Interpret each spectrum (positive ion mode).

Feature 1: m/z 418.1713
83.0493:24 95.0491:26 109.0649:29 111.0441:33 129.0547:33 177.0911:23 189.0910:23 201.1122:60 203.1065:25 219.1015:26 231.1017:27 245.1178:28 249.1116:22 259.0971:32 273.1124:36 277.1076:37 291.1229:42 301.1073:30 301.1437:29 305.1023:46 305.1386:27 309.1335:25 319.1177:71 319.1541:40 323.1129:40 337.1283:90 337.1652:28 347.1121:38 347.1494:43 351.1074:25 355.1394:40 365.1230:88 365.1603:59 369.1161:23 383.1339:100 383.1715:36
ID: Ion C18H28NO10+, likely [M+NH4]+ of C18H24O10; structure open. It comes off at 274 s.
Peak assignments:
  383.1339 = C18H23O9+ (H2O + NH3 lost)
  365.1230 = C18H21O8+ (2 H2O + NH3 lost)
  355.1394 = C17H23O8+ (CH5NO2 lost)
  351.1074 = C17H19O8+ (CH9NO2 lost)
  347.1121 = C18H19O7+ (H9NO3 lost)
  337.1283 = C17H21O7+ (CH7NO3 lost)
  323.1129 = C16H19O7+ (C2H9NO3 lost)
  319.1177 = C17H19O6+ (CH9NO4 lost)
  309.1335 = C16H21O6+
  305.1386 = C17H21O5+
  305.1023 = C16H17O6+
  301.1073 = C17H17O5+
  291.1229 = C16H19O5+
  277.1076 = C15H17O5+
  273.1124 = C16H17O4+
  259.0971 = C15H15O4+
  249.1116 = C14H17O4+
  245.1178 = C15H17O3+
  219.1015 = C13H15O3+
  203.1065 = C13H15O2+
  201.1122 = C10H17O4+
  189.0910 = C12H13O2+
  177.0911 = C11H13O2+
  129.0547 = C6H9O3+
  111.0441 = C6H7O2+
  109.0649 = C7H9O+
  95.0491 = C6H7O+
  83.0493 = C5H7O+

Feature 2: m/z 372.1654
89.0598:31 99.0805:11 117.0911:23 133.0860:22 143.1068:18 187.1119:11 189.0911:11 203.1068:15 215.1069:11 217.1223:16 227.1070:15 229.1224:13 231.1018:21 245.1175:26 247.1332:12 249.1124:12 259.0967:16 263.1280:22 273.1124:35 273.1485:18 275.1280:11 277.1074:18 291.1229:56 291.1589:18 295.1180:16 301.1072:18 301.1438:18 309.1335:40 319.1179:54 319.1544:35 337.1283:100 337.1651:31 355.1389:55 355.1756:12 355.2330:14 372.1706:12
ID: Ion C17H26NO8+, likely [M+NH4]+ of C17H22O8; structure open. It comes off at 274 s.
Peak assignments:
  355.1389 = C17H23O8+ (NH3 lost)
  337.1283 = C17H21O7+ (H2O + NH3 lost)
  319.1179 = C17H19O6+ (2 H2O + NH3 lost)
  309.1335 = C16H21O6+ (CH5NO2 lost)
  301.1072 = C17H17O5+ (H9NO3 lost)
  295.1180 = C15H19O6+ (C2H7NO2 lost)
  291.1229 = C16H19O5+ (CH7NO3 lost)
  277.1074 = C15H17O5+ (C2H9NO3 lost)
  275.1280 = C16H19O4+ (CH7NO4 lost)
  273.1124 = C16H17O4+ (CH9NO4 lost)
  263.1280 = C15H19O4+
  259.0967 = C15H15O4+
  249.1124 = C14H17O4+
  247.1332 = C15H19O3+
  245.1175 = C15H17O3+
  231.1018 = C14H15O3+
  229.1224 = C15H17O2+
  227.1070 = C15H15O2+
  217.1223 = C14H17O2+
  215.1069 = C14H15O2+
  203.1068 = C13H15O2+
  189.0911 = C12H13O2+
  187.1119 = C13H15O+
  143.1068 = C8H15O2+
  133.0860 = C6H13O3+
  117.0911 = C6H13O2+
  99.0805 = C6H11O+
  89.0598 = C4H9O2+

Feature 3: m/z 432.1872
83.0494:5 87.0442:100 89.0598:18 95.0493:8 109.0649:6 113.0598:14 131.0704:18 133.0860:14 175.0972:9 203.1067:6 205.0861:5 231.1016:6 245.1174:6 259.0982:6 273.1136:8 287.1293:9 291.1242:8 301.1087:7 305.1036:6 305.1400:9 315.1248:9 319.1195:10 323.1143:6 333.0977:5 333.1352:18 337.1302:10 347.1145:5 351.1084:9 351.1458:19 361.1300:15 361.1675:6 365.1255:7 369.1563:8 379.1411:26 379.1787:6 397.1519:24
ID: Ion C19H30NO10+, likely [M+NH4]+ of C19H26O10; structure open. It comes off at 275 s.
Peak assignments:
  351.1084 = C17H19O8+ (C2H11NO2 lost)
  333.0977 = C17H17O7+ (C2H13NO3 lost)
  231.1016 = C14H15O3+
  205.0861 = C12H13O3+
  203.1067 = C13H15O2+
  175.0972 = C8H15O4+
  133.0860 = C6H13O3+
  131.0704 = C6H11O3+
  113.0598 = C6H9O2+
  109.0649 = C7H9O+
  95.0493 = C6H7O+
  89.0598 = C4H9O2+
  87.0442 = C4H7O2+
  83.0494 = C5H7O+

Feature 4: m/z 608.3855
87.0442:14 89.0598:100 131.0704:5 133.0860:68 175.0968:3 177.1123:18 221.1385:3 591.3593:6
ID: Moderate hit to HO-PEG13-OH, OCCOCCOCCOCCOCCOCCOCCOCCOCCOCCOCCOCCOCCO; C26H54O14 as [M+NH4]+. The formula is firmer than the structure. It comes off at 275 s.
Peak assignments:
  221.1385 = C10H21O5+
  177.1123 = C8H17O4+
  133.0860 = C6H13O3+
  89.0598 = C4H9O2+
  87.0442 = C4H7O2+

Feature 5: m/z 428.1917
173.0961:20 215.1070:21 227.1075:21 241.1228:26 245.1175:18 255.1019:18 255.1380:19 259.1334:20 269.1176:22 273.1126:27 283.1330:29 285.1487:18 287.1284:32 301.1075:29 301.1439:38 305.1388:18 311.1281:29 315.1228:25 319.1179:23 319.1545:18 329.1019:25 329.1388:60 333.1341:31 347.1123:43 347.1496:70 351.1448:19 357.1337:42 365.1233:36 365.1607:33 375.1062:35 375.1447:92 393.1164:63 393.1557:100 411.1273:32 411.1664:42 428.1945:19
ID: Ion C20H30NO9+, likely [M+NH4]+ of C20H26O9; structure open. It comes off at 275 s.
Peak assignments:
  428.1945 = precursor
  411.1664 = C20H27O9+ (NH3 lost)
  393.1557 = C20H25O8+ (H2O + NH3 lost)
  375.1447 = C20H23O7+ (2 H2O + NH3 lost)
  365.1607 = C19H25O7+ (CH5NO2 lost)
  365.1233 = C18H21O8+ (C2H9NO lost)
  357.1337 = C20H21O6+ (H9NO3 lost)
  351.1448 = C18H23O7+ (C2H7NO2 lost)
  347.1496 = C19H23O6+ (CH7NO3 lost)
  347.1123 = C18H19O7+ (C2H11NO2 lost)
  333.1341 = C18H21O6+ (C2H9NO3 lost)
  329.1388 = C19H21O5+ (CH9NO4 lost)
  329.1019 = C18H17O6+ (C2H13NO3 lost)
  319.1545 = C18H23O5+
  319.1179 = C17H19O6+
  315.1228 = C18H19O5+
  311.1281 = C19H19O4+
  305.1388 = C17H21O5+
  301.1439 = C18H21O4+
  301.1075 = C17H17O5+
  287.1284 = C17H19O4+
  285.1487 = C18H21O3+
  283.1330 = C18H19O3+
  269.1176 = C17H17O3+
  259.1334 = C16H19O3+
  255.1380 = C17H19O2+
  245.1175 = C15H17O3+
  227.1075 = C15H15O2+
  215.1070 = C14H15O2+
  173.0961 = C12H13O+

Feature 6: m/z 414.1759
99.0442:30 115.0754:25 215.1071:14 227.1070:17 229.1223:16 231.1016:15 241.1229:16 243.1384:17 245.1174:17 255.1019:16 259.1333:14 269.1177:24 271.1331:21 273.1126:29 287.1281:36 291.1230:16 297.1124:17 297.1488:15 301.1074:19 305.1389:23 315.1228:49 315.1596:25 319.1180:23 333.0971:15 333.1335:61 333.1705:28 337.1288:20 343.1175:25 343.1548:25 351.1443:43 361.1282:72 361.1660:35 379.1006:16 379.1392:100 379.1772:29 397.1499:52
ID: Ion C19H28NO9+, likely [M+NH4]+ of C19H24O9; structure open. It comes off at 276 s.
Peak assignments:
  397.1499 = C19H25O9+ (NH3 lost)
  379.1392 = C19H23O8+ (H2O + NH3 lost)
  361.1282 = C19H21O7+ (2 H2O + NH3 lost)
  351.1443 = C18H23O7+ (CH5NO2 lost)
  343.1175 = C19H19O6+ (H9NO3 lost)
  337.1288 = C17H21O7+ (C2H7NO2 lost)
  333.1335 = C18H21O6+ (CH7NO3 lost)
  333.0971 = C17H17O7+ (C2H11NO2 lost)
  319.1180 = C17H19O6+ (C2H9NO3 lost)
  315.1228 = C18H19O5+ (CH9NO4 lost)
  305.1389 = C17H21O5+
  301.1074 = C17H17O5+
  297.1124 = C18H17O4+
  291.1230 = C16H19O5+
  287.1281 = C17H19O4+
  273.1126 = C16H17O4+
  271.1331 = C17H19O3+
  269.1177 = C17H17O3+
  259.1333 = C16H19O3+
  255.1019 = C16H15O3+
  245.1174 = C15H17O3+
  243.1384 = C16H19O2+
  241.1229 = C16H17O2+
  231.1016 = C14H15O3+
  229.1223 = C15H17O2+
  227.1070 = C15H15O2+
  215.1071 = C14H15O2+
  115.0754 = C6H11O2+
  99.0442 = C5H7O2+

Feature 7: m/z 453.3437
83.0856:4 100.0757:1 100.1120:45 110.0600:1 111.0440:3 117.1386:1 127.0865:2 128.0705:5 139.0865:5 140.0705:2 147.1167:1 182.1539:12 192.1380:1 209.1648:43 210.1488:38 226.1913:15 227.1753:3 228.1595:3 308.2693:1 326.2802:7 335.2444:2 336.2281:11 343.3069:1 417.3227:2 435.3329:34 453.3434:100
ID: Composition C24H45N4O4+; not identified further. Likely class: Lactams. It comes off at 276 s.
Peak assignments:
  453.3434 = precursor
  435.3329 = C24H43N4O3+ (H2O lost)
  417.3227 = C24H41N4O2+ (2 H2O lost)
  336.2281 = C18H30N3O3+
  326.2802 = C18H36N3O2+
  228.1595 = C12H22NO3+
  227.1753 = C12H23N2O2+
  226.1913 = C12H24N3O+
  210.1488 = C12H20NO2+
  209.1648 = C12H21N2O+
  182.1539 = C11H20NO+
  140.0705 = C7H10NO2+
  139.0865 = C7H11N2O+
  128.0705 = C6H10NO2+
  127.0865 = C6H11N2O+
  111.0440 = C6H7O2+
  100.1120 = C6H14N+
  83.0856 = C6H11+

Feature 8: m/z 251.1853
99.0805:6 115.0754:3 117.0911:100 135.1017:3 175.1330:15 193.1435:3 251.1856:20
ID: Ion C12H27O5+, likely [M+H]+ of C12H26O5; structure open. Likely class: Organooxygen compounds. It comes off at 277 s.
Peak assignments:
  251.1856 = precursor
  175.1330 = C9H19O3+ (C3H8O2 lost)
  117.0911 = C6H13O2+
  99.0805 = C6H11O+
Possible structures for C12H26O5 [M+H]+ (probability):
  CC(O)COCC(C)OC(C)COCC(C)O 0.29
  Tetrapropylene glycol, CC(O)COC(C)COC(C)COC(C)CO 0.18
  CC(O)COC(C)COCC(C)OCC(C)O 0.17
  1-[2-[2-(2-hydroxypropoxy)propoxy]propoxy]propan-2-ol, CC(O)COCC(C)OCC(C)OCC(C)O 0.09
  3-[3-[3-(3-hydroxypropoxy)propoxy]propoxy]propan-1-ol, OCCCOCCCOCCCOCCCO 0.09
  other 0.18

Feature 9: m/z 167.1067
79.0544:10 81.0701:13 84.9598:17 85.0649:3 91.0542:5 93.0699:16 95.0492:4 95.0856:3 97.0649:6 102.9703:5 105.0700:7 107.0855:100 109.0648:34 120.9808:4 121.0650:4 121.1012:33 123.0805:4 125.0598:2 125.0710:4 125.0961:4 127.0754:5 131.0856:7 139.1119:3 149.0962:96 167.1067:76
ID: Composition C10H15O2+; not identified further. It comes off at 277 s.
Peak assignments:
  167.1067 = precursor
  149.0962 = C10H13O+ (H2O lost)
  131.0856 = C10H11+ (2 H2O lost)
  127.0754 = C7H11O2+ (C3H4 lost)
  125.0961 = C8H13O+ (C2H2O lost)
  123.0805 = C8H11O+ (C2H4O lost)
  121.1012 = C9H13+ (CH2O2 lost)
  109.0648 = C7H9O+ (C3H6O lost)
  107.0855 = C8H11+ (C2H4O2 lost)
  105.0700 = C8H9+ (C2H6O2 lost)
  97.0649 = C6H9O+ (C4H6O lost)
  93.0699 = C7H9+ (C3H6O2 lost)
  91.0542 = C7H7+ (C3H8O2 lost)
  81.0701 = C6H9+ (C4H6O2 lost)
  79.0544 = C6H7+ (C4H8O2 lost)

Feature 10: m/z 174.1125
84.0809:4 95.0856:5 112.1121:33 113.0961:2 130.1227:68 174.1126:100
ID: Composition C8H16NO3+; not identified further. May be an in-source fragment. It comes off at 277 s.
Peak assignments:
  174.1126 = precursor
  130.1227 = C7H16NO+ (CO2 lost)
  112.1121 = C7H14N+ (CH2O3 lost)
  95.0856 = C7H11+ (CH5NO3 lost)
  84.0809 = C5H10N+ (C3H6O3 lost)

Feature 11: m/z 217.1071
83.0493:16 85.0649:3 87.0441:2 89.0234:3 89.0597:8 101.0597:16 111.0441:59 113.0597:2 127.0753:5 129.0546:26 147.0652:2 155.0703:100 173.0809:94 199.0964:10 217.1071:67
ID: Composition C10H17O5+; not identified further. It comes off at 277 s.
Peak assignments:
  217.1071 = precursor
  199.0964 = C10H15O4+ (H2O lost)
  173.0809 = C8H13O4+ (C2H4O lost)
  155.0703 = C8H11O3+ (C2H6O2 lost)
  129.0546 = C6H9O3+ (C4H8O2 lost)
  127.0753 = C7H11O2+ (C3H6O3 lost)
  111.0441 = C6H7O2+
  101.0597 = C5H9O2+
  89.0597 = C4H9O2+
  83.0493 = C5H7O+

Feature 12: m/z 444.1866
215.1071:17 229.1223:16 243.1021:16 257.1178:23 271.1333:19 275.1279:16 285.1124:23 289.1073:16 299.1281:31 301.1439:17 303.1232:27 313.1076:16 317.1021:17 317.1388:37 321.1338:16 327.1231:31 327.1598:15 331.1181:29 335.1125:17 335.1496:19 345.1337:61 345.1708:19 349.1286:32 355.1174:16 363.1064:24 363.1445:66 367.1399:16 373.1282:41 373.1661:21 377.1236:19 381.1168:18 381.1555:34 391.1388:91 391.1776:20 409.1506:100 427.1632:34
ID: Ion C20H30NO10+, likely [M+NH4]+ of C20H26O10; structure open. It comes off at 278 s.
Peak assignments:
  409.1506 = C20H25O9+ (H2O + NH3 lost)
  391.1388 = C20H23O8+ (2 H2O + NH3 lost)
  381.1555 = C19H25O8+ (CH5NO2 lost)
  377.1236 = C19H21O8+ (CH9NO2 lost)
  373.1282 = C20H21O7+ (H9NO3 lost)
  367.1399 = C18H23O8+ (C2H7NO2 lost)
  363.1445 = C19H23O7+ (CH7NO3 lost)
  355.1174 = C20H19O6+ (H11NO4 lost)
  349.1286 = C18H21O7+ (C2H9NO3 lost)
  345.1337 = C19H21O6+ (CH9NO4 lost)
  335.1496 = C18H23O6+
  335.1125 = C17H19O7+
  331.1181 = C18H19O6+
  327.1231 = C19H19O5+
  321.1338 = C17H21O6+
  317.1388 = C18H21O5+
  317.1021 = C17H17O6+
  313.1076 = C18H17O5+
  303.1232 = C17H19O5+
  301.1439 = C18H21O4+
  299.1281 = C18H19O4+
  285.1124 = C17H17O4+
  275.1279 = C16H19O4+
  271.1333 = C17H19O3+
  243.1021 = C15H15O3+
  229.1223 = C15H17O2+
  215.1071 = C14H15O2+

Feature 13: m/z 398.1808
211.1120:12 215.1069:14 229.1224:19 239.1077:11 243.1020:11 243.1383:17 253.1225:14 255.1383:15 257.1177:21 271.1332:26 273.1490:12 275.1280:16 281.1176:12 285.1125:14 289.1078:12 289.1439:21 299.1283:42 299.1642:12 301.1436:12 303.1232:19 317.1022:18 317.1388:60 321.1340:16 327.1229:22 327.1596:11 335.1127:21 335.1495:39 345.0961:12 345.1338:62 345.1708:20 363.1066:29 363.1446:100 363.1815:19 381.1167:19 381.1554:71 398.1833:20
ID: Ion C19H28NO8+, likely [M+NH4]+ of C19H24O8; structure open. It comes off at 278 s.
Peak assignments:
  398.1833 = precursor
  381.1554 = C19H25O8+ (NH3 lost)
  363.1446 = C19H23O7+ (H2O + NH3 lost)
  345.1338 = C19H21O6+ (2 H2O + NH3 lost)
  335.1495 = C18H23O6+ (CH5NO2 lost)
  335.1127 = C17H19O7+ (C2H9NO lost)
  327.1229 = C19H19O5+ (H9NO3 lost)
  321.1340 = C17H21O6+ (C2H7NO2 lost)
  317.1388 = C18H21O5+ (CH7NO3 lost)
  317.1022 = C17H17O6+ (C2H11NO2 lost)
  303.1232 = C17H19O5+ (C2H9NO3 lost)
  301.1436 = C18H21O4+ (CH7NO4 lost)
  299.1283 = C18H19O4+ (CH9NO4 lost)
  289.1439 = C17H21O4+
  289.1078 = C16H17O5+
  285.1125 = C17H17O4+
  281.1176 = C18H17O3+
  275.1280 = C16H19O4+
  273.1490 = C17H21O3+
  271.1332 = C17H19O3+
  257.1177 = C16H17O3+
  255.1383 = C17H19O2+
  253.1225 = C17H17O2+
  243.1383 = C16H19O2+
  239.1077 = C16H15O2+
  229.1224 = C15H17O2+
  215.1069 = C14H15O2+
  211.1120 = C15H15O+

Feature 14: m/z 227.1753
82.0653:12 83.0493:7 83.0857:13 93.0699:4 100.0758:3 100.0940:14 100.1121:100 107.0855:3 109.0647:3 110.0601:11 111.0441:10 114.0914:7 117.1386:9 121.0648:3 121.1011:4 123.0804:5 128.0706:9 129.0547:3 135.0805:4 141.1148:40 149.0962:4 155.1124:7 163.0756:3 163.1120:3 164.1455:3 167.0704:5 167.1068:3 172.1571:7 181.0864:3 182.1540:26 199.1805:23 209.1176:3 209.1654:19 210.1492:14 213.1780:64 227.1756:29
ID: Composition C12H23N2O2+; not identified further. It comes off at 279 s.
Peak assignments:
  227.1756 = precursor
  210.1492 = C12H20NO2+ (NH3 lost)
  209.1654 = C12H21N2O+ (H2O lost)
  199.1805 = C11H23N2O+ (CO lost)
  182.1540 = C11H20NO+ (CH3NO lost)
  128.0706 = C6H10NO2+ (C6H13N lost)
  123.0804 = C8H11O+
  117.1386 = C6H17N2+
  114.0914 = C6H12NO+
  111.0441 = C6H7O2+
  110.0601 = C6H8NO+
  100.1121 = C6H14N+
  83.0857 = C6H11+
  83.0493 = C5H7O+
  82.0653 = C5H8N+

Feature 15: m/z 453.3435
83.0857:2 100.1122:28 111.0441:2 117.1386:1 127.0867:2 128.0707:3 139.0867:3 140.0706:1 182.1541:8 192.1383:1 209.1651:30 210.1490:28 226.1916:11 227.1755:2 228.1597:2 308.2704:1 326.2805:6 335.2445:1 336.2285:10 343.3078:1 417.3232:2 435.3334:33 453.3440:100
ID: Composition C24H45N4O4+; not identified further. Likely class: Lactams. It comes off at 281 s.
Peak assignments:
  453.3440 = precursor
  435.3334 = C24H43N4O3+ (H2O lost)
  417.3232 = C24H41N4O2+ (2 H2O lost)
  336.2285 = C18H30N3O3+
  335.2445 = C18H31N4O2+
  326.2805 = C18H36N3O2+
  228.1597 = C12H22NO3+
  227.1755 = C12H23N2O2+
  226.1916 = C12H24N3O+
  210.1490 = C12H20NO2+
  209.1651 = C12H21N2O+
  182.1541 = C11H20NO+
  139.0867 = C7H11N2O+
  128.0707 = C6H10NO2+
  127.0867 = C6H11N2O+
  111.0441 = C6H7O2+
  100.1122 = C6H14N+
  83.0857 = C6H11+

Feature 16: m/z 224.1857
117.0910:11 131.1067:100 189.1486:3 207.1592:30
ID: Ion C10H26NO4+, likely [M+NH4]+ of C10H22O4; structure open. Likely class: Organooxygen compounds. It comes off at 282 s.
Peak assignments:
  207.1592 = C10H23O4+ (NH3 lost)
  131.1067 = C7H15O2+ (C3H11NO2 lost)
  117.0910 = C6H13O2+
Possible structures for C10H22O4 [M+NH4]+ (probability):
  COCC(C)OCC(C)OCC(C)O 0.08
  3-[3-(3-methoxypropoxy)propoxy]propan-1-ol, COCCCOCCCOCCCO 0.07
  1-[1-(2-methoxypropoxy)propan-2-yloxy]propan-2-ol, COC(C)COCC(C)OCC(C)O 0.07
  1-[2-(2-methoxypropoxy)propoxy]propan-2-ol, COC(C)COC(C)COCC(C)O 0.03
  other 0.75

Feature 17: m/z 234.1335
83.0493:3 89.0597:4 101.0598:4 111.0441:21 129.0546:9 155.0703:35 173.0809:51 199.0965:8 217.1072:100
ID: Composition C10H20NO5+; not identified further. It comes off at 282 s.
Peak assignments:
  217.1072 = C10H17O5+ (NH3 lost)
  199.0965 = C10H15O4+ (H2O + NH3 lost)
  173.0809 = C8H13O4+ (C2H7NO lost)
  155.0703 = C8H11O3+ (C2H9NO2 lost)
  129.0546 = C6H9O3+
  111.0441 = C6H7O2+
  101.0598 = C5H9O2+

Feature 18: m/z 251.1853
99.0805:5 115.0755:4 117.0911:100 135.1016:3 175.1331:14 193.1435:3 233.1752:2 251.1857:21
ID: Ion C12H27O5+, likely [M+H]+ of C12H26O5; structure open. Likely class: Organooxygen compounds. It comes off at 282 s.
Peak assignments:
  251.1857 = precursor
  175.1331 = C9H19O3+ (C3H8O2 lost)
  117.0911 = C6H13O2+
  115.0755 = C6H11O2+
  99.0805 = C6H11O+
Possible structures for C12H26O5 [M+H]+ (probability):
  CC(O)COCC(C)OC(C)COCC(C)O 0.29
  Tetrapropylene glycol, CC(O)COC(C)COC(C)COC(C)CO 0.18
  CC(O)COC(C)COCC(C)OCC(C)O 0.17
  1-[2-[2-(2-hydroxypropoxy)propoxy]propoxy]propan-2-ol, CC(O)COCC(C)OCC(C)OCC(C)O 0.09
  3-[3-[3-(3-hydroxypropoxy)propoxy]propoxy]propan-1-ol, OCCCOCCCOCCCOCCCO 0.09
  other 0.18

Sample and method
Source given for the study: environmental samples
MS platform: Q Exactive
Study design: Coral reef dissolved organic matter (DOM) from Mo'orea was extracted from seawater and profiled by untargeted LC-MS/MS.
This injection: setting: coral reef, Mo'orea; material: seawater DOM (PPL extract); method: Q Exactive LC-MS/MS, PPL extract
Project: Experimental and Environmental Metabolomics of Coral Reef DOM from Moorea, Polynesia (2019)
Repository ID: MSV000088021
